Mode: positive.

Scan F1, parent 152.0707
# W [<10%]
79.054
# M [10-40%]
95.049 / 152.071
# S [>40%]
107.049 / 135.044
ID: Composition C8H10NO2+; not identified further. Estimated probability 1.00. Retention 1.3 min.
Assigned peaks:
  79.054 = C6H7+ loss of C2H3NO2
  95.049 = C6H7O+ loss of C2H3NO
  107.049 = C7H7O+ loss of CH3NO
  135.044 = C8H7O2+ loss of NH3
  152.071 = precursor

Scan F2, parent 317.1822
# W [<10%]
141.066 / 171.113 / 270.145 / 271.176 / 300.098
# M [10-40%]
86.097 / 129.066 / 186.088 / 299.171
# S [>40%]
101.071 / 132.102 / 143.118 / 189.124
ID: Ion C13H25N4O5+, likely [M+H]+ of C13H24N4O5; structure open. Estimated probability 0.96. Retention 1.2 min.
Assigned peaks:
  86.097 = C5H12N+
  101.071 = C4H9N2O+
  129.066 = C5H9N2O2+
  132.102 = C6H14NO2+
  141.066 = C6H9N2O2+
  143.118 = C7H15N2O+
  171.113 = C8H15N2O2+
  186.088 = C7H12N3O3+
  189.124 = C8H17N2O3+
  270.145 = C12H20N3O4+ loss of CH5NO
  271.176 = C12H23N4O3+ loss of CH2O2
  299.171 = C13H23N4O4+ loss of H2O

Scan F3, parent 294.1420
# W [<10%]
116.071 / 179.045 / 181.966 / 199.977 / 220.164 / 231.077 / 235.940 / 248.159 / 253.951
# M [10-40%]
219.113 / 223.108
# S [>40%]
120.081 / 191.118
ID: Not annotated. Retention 1.0 min.

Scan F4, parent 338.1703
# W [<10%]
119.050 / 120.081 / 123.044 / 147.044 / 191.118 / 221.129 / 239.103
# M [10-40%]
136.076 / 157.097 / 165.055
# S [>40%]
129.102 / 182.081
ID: Ion C16H24N3O5+, likely [M+H]+ of C16H23N3O5; structure open. Estimated probability 1.00. Retention 1.3 min.
Assigned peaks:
  120.081 = C8H10N+
  129.102 = C6H13N2O+
  136.076 = C8H10NO+
  157.097 = C7H13N2O2+
  165.055 = C9H9O3+
  182.081 = C9H12NO3+
  221.129 = C12H17N2O2+
Possible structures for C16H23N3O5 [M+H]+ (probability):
  Val-Gly-Tyr, CC(C)C(N)C(=O)NCC(=O)NC(Cc1ccc(O)cc1)C(=O)O: 0.45
  Gly-Val-Tyr, CC(C)C(NC(=O)CN)C(=O)NC(Cc1ccc(O)cc1)C(=O)O: 0.13
  none of these: 0.42

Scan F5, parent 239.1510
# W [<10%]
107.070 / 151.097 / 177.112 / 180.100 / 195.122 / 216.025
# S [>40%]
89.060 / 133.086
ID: Unassigned. Retention 1.0 min.

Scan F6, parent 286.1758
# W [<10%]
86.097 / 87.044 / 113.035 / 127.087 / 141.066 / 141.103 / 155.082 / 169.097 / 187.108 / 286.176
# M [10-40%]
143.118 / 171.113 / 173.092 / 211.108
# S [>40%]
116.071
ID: Ion C13H24N3O4+, likely [M+H]+ of C13H23N3O4; structure open. Estimated probability 0.95. Retention 1.3 min.
Assigned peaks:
  86.097 = C5H12N+
  116.071 = C5H10NO2+
  127.087 = C6H11N2O+
  143.118 = C7H15N2O+
  169.097 = C8H13N2O2+
  171.113 = C8H15N2O2+
  173.092 = C7H13N2O3+
  187.108 = C8H15N2O3+ loss of C5H9NO
  211.108 = C10H15N2O3+ loss of C3H9NO
  286.176 = precursor
Possible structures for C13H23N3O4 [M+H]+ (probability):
  Gly-Leu-Pro, CC(C)CC(NC(=O)CN)C(=O)N1CCCC1C(=O)O: 0.14
  Ala-Val-Pro, CC(N)C(=O)NC(C(=O)N1CCCC1C(=O)O)C(C)C: 0.09
  Gly-Ile-Pro, CCC(C)C(NC(=O)CN)C(=O)N1CCCC1C(=O)O: 0.06
  CC(C)CC(N)C(=O)NCC(=O)N1CCCC1C(=O)O: 0.06
  Val-Ala-Pro, CC(NC(=O)C(N)C(C)C)C(=O)N1CCCC1C(=O)O: 0.03
  none of these: 0.62

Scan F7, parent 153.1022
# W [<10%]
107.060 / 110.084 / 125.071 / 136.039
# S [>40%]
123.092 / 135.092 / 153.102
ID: Ion C8H13N2O+, likely [M+H]+ of C8H12N2O; structure open. Estimated probability 0.96. Retention 1.2 min.
Assigned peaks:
  123.092 = C7H11N2+ loss of CH2O
  135.092 = C8H11N2+ loss of H2O
  153.102 = precursor
Possible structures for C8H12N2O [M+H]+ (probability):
  2-(3,6-dimethylpyrazin-2-yl)ethanol, Cc1cnc(C)c(CCO)n1: 0.30
  2-(5,6-dimethylpyrazin-2-yl)ethanol, Cc1ncc(CCO)nc1C: 0.07
  Cc1cnc(CCO)c(C)n1 (in silico): 0.06
  none of these: 0.57

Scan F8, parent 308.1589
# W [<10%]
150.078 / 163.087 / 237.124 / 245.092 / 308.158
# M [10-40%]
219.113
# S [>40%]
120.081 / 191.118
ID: Ion C15H22N3O4+, likely [M+H]+ of C15H21N3O4; structure open. Estimated probability 0.98. Retention 1.2 min.
Assigned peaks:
  120.081 = C8H10N+
  191.118 = C11H15N2O+
  219.113 = C12H15N2O2+ loss of C3H7NO2
  237.124 = C12H17N2O3+ loss of C3H5NO
  245.092 = C13H13N2O3+ loss of C2H9NO
  308.158 = precursor
Possible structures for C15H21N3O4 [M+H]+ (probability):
  Phe-Ala-Ala, CC(NC(=O)C(C)NC(=O)C(N)Cc1ccccc1)C(=O)O: 0.45
  H-Ala-Phe-Ala-OH, CC(N)C(=O)NC(Cc1ccccc1)C(=O)NC(C)C(=O)O: 0.04
  none of these: 0.51

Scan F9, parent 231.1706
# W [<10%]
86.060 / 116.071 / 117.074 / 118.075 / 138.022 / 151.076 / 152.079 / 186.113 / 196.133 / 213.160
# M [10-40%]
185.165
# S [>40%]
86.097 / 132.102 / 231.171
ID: Composition C11H23N2O3+; not identified further. Estimated probability 1.00. Retention 1.2 min.
Assigned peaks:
  86.060 = C4H8NO+
  86.097 = C5H12N+
  116.071 = C5H10NO2+
  132.102 = C6H14NO2+ loss of C5H9NO
  185.165 = C10H21N2O+ loss of CH2O2
  186.113 = C9H16NO3+ loss of C2H7N
  196.133 = C11H18NO2+ loss of H2O + NH3
  213.160 = C11H21N2O2+ loss of H2O
  231.171 = precursor

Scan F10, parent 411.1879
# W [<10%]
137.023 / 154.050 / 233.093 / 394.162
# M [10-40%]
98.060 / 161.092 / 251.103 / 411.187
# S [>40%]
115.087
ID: Ion C18H27N4O7+, likely [M+H]+ of C18H26N4O7; structure open. Estimated probability 0.98. Retention 1.1 min.
Assigned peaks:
  98.060 = C5H8NO+
  115.087 = C5H11N2O+
  137.023 = C7H5O3+
  161.092 = C6H13N2O3+
  251.103 = C12H15N2O4+
  411.187 = precursor
Possible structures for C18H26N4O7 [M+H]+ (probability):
  NCCCC(NC(=O)c1cccc(O)c1O)C(=O)NC(CCCC(N)=O)C(=O)O (in silico): 0.13
  none of these: 0.87

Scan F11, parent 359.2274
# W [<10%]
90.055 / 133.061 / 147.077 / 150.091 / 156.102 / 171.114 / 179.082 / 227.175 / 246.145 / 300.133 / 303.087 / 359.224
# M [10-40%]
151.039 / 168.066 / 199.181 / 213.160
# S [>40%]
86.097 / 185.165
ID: No confident match or formula. Retention 1.3 min.

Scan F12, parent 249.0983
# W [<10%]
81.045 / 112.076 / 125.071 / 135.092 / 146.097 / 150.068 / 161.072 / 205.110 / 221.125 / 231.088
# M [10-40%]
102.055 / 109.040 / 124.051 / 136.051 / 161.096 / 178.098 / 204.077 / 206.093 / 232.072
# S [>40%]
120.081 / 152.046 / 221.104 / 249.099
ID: Tentative composition C11H13N4O3+. Estimated probability 0.64. Retention 1.1 min.
Assigned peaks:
  81.045 = C4H5N2+
  102.055 = C4H8NO2+
  109.040 = C5H5N2O+
  112.076 = C6H10NO+
  120.081 = C8H10N+
  124.051 = C5H6N3O+
  125.071 = C6H9N2O+
  136.051 = C6H6N3O+
  146.097 = C10H12N+
  152.046 = C6H6N3O2+ loss of C5H7NO
  178.098 = C9H12N3O+ loss of C2HNO2
  204.077 = C10H10N3O2+ loss of CH3NO
  206.093 = C10H12N3O2+ loss of HNCO
  221.104 = C10H13N4O2+ loss of CO
  231.088 = C11H11N4O2+ loss of H2O
  232.072 = C11H10N3O3+ loss of NH3
  249.099 = precursor

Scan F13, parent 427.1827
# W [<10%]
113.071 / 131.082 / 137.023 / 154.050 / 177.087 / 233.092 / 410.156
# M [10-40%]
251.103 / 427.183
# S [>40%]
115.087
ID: Ion C18H27N4O8+, likely [M+H]+ of C18H26N4O8; structure open. Likely class: Carboxylic acids and derivatives. Estimated probability 0.99. Retention 1.0 min.
Assigned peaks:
  115.087 = C5H11N2O+
  137.023 = C7H5O3+
  177.087 = C6H13N2O4+
  251.103 = C12H15N2O4+
  427.183 = precursor
Possible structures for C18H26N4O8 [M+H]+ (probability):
  NCCCC(NC(=O)c1cccc(O)c1O)C(=O)NC(CCCN(O)C=O)C(=O)O (in silico): 0.20
  none of these: 0.80

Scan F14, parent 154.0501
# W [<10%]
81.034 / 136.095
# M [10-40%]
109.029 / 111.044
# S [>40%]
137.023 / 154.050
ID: Composition C7H8NO3+; not identified further. Estimated probability 1.00. Retention 1.1 min.
Assigned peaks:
  81.034 = C5H5O+ loss of C2H3NO2
  109.029 = C6H5O2+ loss of CH3NO
  111.044 = C6H7O2+ loss of HNCO
  137.023 = C7H5O3+ loss of NH3
  154.050 = precursor

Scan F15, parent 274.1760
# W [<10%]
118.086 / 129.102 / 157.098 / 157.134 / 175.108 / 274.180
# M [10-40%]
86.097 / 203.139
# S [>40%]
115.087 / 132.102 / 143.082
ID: Ion C12H24N3O4+, likely [M+H]+ of C12H23N3O4; structure open. Estimated probability 1.00. Retention 1.1 min.
Assigned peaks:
  86.097 = C5H12N+
  115.087 = C5H11N2O+
  129.102 = C6H13N2O+
  132.102 = C6H14NO2+
  143.082 = C6H11N2O2+
  157.134 = C8H17N2O+
  175.108 = C7H15N2O3+ loss of C5H9NO
  203.139 = C9H19N2O3+ loss of C3H5NO
  274.180 = precursor
Possible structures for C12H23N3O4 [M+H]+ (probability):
  Ala-Ala-Leu, CC(C)CC(NC(=O)C(C)NC(=O)C(C)N)C(=O)O: 0.19
  Ala-Ala-Ile, CCC(C)C(NC(=O)C(C)NC(=O)C(C)N)C(=O)O: 0.14
  none of these: 0.67

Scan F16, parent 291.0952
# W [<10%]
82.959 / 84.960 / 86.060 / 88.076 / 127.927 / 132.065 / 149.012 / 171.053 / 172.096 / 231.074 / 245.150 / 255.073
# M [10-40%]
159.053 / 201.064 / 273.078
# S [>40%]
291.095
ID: Ion C12H16N2NaO5+, likely [M+Na]+ of C12H16N2O5; structure open. Estimated probability 0.94. Retention 1.2 min.
Assigned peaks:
  132.065 = C5H10NO3+
  159.053 = C7H8N2NaO+
  171.053 = C8H8N2NaO+
  201.064 = C9H10N2NaO2+ loss of C3H6O3
  231.074 = C10H12N2NaO3+ loss of C2H4O2
  291.095 = precursor

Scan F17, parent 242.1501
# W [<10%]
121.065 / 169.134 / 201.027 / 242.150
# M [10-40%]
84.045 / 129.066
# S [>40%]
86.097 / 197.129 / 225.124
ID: Composition C11H20N3O3+; not identified further. Estimated probability 1.00. Retention 1.1 min.
Assigned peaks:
  84.045 = C4H6NO+
  86.097 = C5H12N+
  121.065 = C8H9O+
  129.066 = C5H9N2O2+
  169.134 = C9H17N2O+ loss of C2H3NO2
  197.129 = C10H17N2O2+ loss of CH3NO
  225.124 = C11H17N2O3+ loss of NH3
  242.150 = precursor

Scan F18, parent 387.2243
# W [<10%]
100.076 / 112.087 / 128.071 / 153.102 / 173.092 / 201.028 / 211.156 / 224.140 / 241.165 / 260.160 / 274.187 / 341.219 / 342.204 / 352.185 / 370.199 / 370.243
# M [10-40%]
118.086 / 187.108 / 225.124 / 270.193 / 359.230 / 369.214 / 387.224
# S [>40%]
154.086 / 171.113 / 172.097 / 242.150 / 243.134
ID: Ion C17H31N4O6+, likely [M+H]+ of C17H30N4O6; structure open. Estimated probability 0.87. Retention 1.1 min.
Assigned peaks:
  118.086 = C5H12NO2+
  153.102 = C8H13N2O+
  154.086 = C8H12NO2+
  171.113 = C8H15N2O2+
  172.097 = C8H14NO3+
  173.092 = C7H13N2O3+
  187.108 = C8H15N2O3+
  211.156 = C10H19N4O+
  225.124 = C11H17N2O3+
  241.165 = C11H21N4O2+
  242.150 = C11H20N3O3+
  243.134 = C11H19N2O4+
  260.160 = C11H22N3O4+
  341.219 = C16H29N4O4+ loss of CH2O2
  342.204 = C16H28N3O5+ loss of CH3NO
  352.185 = C17H26N3O5+ loss of H2O + NH3
  359.230 = C16H31N4O5+ loss of CO
  369.214 = C17H29N4O5+ loss of H2O
  370.199 = C17H28N3O6+ loss of NH3
  387.224 = precursor

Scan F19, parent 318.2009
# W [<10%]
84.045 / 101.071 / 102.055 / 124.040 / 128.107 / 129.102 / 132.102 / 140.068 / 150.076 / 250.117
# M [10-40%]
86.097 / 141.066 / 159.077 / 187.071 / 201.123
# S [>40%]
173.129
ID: Ion C14H28N3O5+, likely [M+H]+ of C14H27N3O5; structure open. Estimated probability 0.96. Retention 1.0 min.
Assigned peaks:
  84.045 = C4H6NO+
  86.097 = C5H12N+
  101.071 = C4H9N2O+
  102.055 = C4H8NO2+
  128.107 = C7H14NO+
  132.102 = C6H14NO2+
  141.066 = C6H9N2O2+
  159.077 = C6H11N2O3+
  173.129 = C8H17N2O2+
  187.071 = C7H11N2O4+
  201.123 = C9H17N2O3+
Possible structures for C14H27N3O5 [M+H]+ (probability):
  Thr-Val-Val, CC(C)C(NC(=O)C(NC(=O)C(N)C(C)O)C(C)C)C(=O)O: 0.15
  Ser-Leu-Val, CC(C)CC(NC(=O)C(N)CO)C(=O)NC(C(=O)O)C(C)C: 0.03
  none of these: 0.82

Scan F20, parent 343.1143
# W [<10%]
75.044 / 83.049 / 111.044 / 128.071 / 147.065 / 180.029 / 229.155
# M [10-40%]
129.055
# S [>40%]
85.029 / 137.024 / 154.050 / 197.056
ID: Composition C14H19N2O8+; not identified further. Estimated probability 0.95. Retention 1.3 min.
Assigned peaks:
  85.029 = C4H5O2+
  111.044 = C6H7O2+
  129.055 = C6H9O3+
  137.024 = C7H5O3+
  154.050 = C7H8NO3+
  180.029 = C8H6NO4+
  197.056 = C8H9N2O4+

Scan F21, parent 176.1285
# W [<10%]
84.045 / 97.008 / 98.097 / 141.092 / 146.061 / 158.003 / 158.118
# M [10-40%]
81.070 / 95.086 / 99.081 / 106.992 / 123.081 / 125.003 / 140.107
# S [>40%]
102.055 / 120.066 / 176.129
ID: Ion C8H18NO3+, likely [M+H]+ of C8H17NO3; structure open. Estimated probability 0.93. Retention 1.0 min.
Assigned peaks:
  81.070 = C6H9+ loss of C2H9NO3
  84.045 = C4H6NO+ loss of C4H12O2
  95.086 = C7H11+ loss of CH7NO3
  98.097 = C6H12N+ loss of C2H6O3
  99.081 = C6H11O+ loss of C2H7NO2
  102.055 = C4H8NO2+ loss of C4H10O
  120.066 = C4H10NO3+ loss of C4H8
  123.081 = C8H11O+ loss of 2 H2O + NH3
  140.107 = C8H14NO+ loss of 2 H2O
  141.092 = C8H13O2+ loss of H2O + NH3
  158.118 = C8H16NO2+ loss of H2O
  176.129 = precursor
Possible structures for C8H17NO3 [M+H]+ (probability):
  2-(butan-2-ylamino)-3-hydroxybutanoic acid, CCC(C)NC(C(=O)O)C(C)O: 0.14
  butyl 2-amino-3-hydroxybutanoate, CCCCOC(=O)C(N)C(C)O: 0.04
  none of these: 0.82

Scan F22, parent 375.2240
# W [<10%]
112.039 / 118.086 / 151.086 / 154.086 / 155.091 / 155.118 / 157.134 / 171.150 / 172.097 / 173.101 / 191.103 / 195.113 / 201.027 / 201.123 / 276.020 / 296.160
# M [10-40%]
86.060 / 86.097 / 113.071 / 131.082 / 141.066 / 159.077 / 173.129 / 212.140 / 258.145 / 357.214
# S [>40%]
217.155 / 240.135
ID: Ion C16H31N4O6+, likely [M+H]+ of C16H30N4O6; structure open. Estimated probability 0.99. Retention 1.2 min.
Assigned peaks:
  86.060 = C4H8NO+
  86.097 = C5H12N+
  113.071 = C5H9N2O+
  118.086 = C5H12NO2+
  131.082 = C5H11N2O2+
  141.066 = C6H9N2O2+
  151.086 = C8H11N2O+
  154.086 = C8H12NO2+
  159.077 = C6H11N2O3+
  173.129 = C8H17N2O2+
  191.103 = C7H15N2O4+
  195.113 = C10H15N2O2+
  212.140 = C10H18N3O2+
  217.155 = C10H21N2O3+
  240.135 = C11H18N3O3+
  258.145 = C11H20N3O4+
  357.214 = C16H29N4O5+ loss of H2O
Possible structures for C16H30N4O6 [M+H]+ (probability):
  CC(C)C(NC(=O)C(NC(=O)CNC(=O)C(N)C(C)O)C(C)C)C(=O)O: 0.16
  CC(C)C(NC(=O)C(NC(=O)C(NC(=O)CN)C(C)O)C(C)C)C(=O)O (in silico): 0.12
  CC(N)C(=O)NC(CO)C(=O)NC(C(=O)NC(C(=O)O)C(C)C)C(C)C (in silico): 0.03
  none of these: 0.69

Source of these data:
Source: Amycolatopsis
MS platform: Q-Exactive
Study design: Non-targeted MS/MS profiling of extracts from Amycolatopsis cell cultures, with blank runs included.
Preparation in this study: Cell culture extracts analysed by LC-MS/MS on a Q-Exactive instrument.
Material: cell culture extract
Method: Q-Exactive LC-MS/MS
Project: Amycolatopsis Extracts
